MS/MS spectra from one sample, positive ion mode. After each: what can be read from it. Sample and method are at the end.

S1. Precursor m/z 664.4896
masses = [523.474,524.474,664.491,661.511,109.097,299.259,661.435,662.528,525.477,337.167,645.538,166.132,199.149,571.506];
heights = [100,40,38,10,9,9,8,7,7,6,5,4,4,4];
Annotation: PE 30:0, C35H70NO8P, [M+H]+; phosphatidylethanolamine by its class-specific fragments. Elutes at 12.7 min.
Peak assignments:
- 199.149 C15H19+
- 523.474 C33H63O4+
- 664.491 C35H71NO8P+ (precursor)

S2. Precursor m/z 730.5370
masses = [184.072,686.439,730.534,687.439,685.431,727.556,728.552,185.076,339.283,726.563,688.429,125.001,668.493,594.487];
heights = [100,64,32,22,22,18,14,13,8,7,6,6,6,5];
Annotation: phosphatidylcholine; PC 32:2; C40H76NO8P; [M+H]+. Elutes at 12.9 min.
Peak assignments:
- 125.001 C2H6O4P+
- 184.072 C5H15NO4P+
- 668.493 C38H71NO6P+
- 730.534 C40H77NO8P+ (precursor)

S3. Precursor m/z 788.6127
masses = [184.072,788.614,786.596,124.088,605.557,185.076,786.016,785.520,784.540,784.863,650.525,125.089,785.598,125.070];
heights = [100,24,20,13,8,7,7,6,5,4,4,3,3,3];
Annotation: Lipid: PC 36:1 (C44H86NO8P, [M+H]+). Elutes at 12.9 min.
Peak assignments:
- 184.072 C5H15NO4P+
- 788.614 C44H87NO8P+ (precursor)

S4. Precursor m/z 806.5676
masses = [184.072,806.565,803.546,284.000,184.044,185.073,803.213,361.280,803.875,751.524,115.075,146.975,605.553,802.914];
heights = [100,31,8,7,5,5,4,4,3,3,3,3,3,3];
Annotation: PC 38:6, C46H80NO8P, [M+H]+; phosphatidylcholine by its class-specific fragments. Elutes at 13.0 min.
Peak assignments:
- 184.072 C5H15NO4P+
- 806.565 C46H81NO8P+ (precursor)

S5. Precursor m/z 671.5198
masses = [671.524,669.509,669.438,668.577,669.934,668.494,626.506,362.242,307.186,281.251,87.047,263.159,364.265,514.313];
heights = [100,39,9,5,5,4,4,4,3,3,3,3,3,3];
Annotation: Not annotated. Elutes at 13.1 min.

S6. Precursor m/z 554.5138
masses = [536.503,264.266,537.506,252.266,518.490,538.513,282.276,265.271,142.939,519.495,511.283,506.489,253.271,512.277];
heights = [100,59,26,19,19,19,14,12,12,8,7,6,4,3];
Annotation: Likely formula C34H67NO4 ([M+H]+, ion C34H68NO4+). Class: Organooxygen compounds. Estimated probability 0.97. Elutes at 13.3 min.
Peak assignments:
- 252.266 C17H34N+
- 264.266 C18H34N+
- 282.276 C18H36NO+
- 506.489 C33H64NO2+
- 518.490 C34H64NO2+
- 536.503 C34H66NO3+

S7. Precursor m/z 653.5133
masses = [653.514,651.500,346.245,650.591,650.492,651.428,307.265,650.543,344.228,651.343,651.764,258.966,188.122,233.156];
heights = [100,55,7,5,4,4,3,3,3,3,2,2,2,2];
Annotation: Unassigned. Elutes at 13.4 min.

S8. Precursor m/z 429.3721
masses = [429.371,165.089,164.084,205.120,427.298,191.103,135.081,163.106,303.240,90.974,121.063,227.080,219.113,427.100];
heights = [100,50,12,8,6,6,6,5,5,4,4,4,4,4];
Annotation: Ion formula C29H49O2+; adduct and structure open. Estimated probability 0.97. Elutes at 13.6 min.
Peak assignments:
- 121.063 C8H9O+
- 135.081 C9H11O+
- 165.089 C10H13O2+
- 205.120 C13H17O2+
- 429.371 C29H49O2+ (precursor)

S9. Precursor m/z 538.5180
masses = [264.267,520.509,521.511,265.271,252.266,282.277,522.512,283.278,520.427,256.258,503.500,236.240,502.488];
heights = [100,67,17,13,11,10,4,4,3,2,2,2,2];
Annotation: Level 3: Cer 18:1;O2/16:0 | C34H67NO3 | [M+H]+. Elutes at 13.8 min.
Peak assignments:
- 252.266 C17H34N+
- 264.267 C18H34N+
- 282.277 C18H36NO+
- 520.509 C34H66NO2+

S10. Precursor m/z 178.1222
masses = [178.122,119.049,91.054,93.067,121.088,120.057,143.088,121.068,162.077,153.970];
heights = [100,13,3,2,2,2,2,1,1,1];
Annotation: Likely formula C11H15NO ([M+H]+, ion C11H16NO+). Estimated probability 0.96. Elutes at 14.6 min.
Peak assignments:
- 91.054 C7H7+
- 119.049 C8H7O+
- 178.122 C11H16NO+ (precursor)

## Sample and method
Sample origin: Mus musculus
Instrument: maXis
Material: feces
Health: NASH, obesity, HCC
Extract: ethanol-water (9:1)
Method: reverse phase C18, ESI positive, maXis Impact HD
Strain: C57Bl/6
Time: 11 months
Treatment: high-fat diet
Genotype: wild type
Antibiotics: none
Study: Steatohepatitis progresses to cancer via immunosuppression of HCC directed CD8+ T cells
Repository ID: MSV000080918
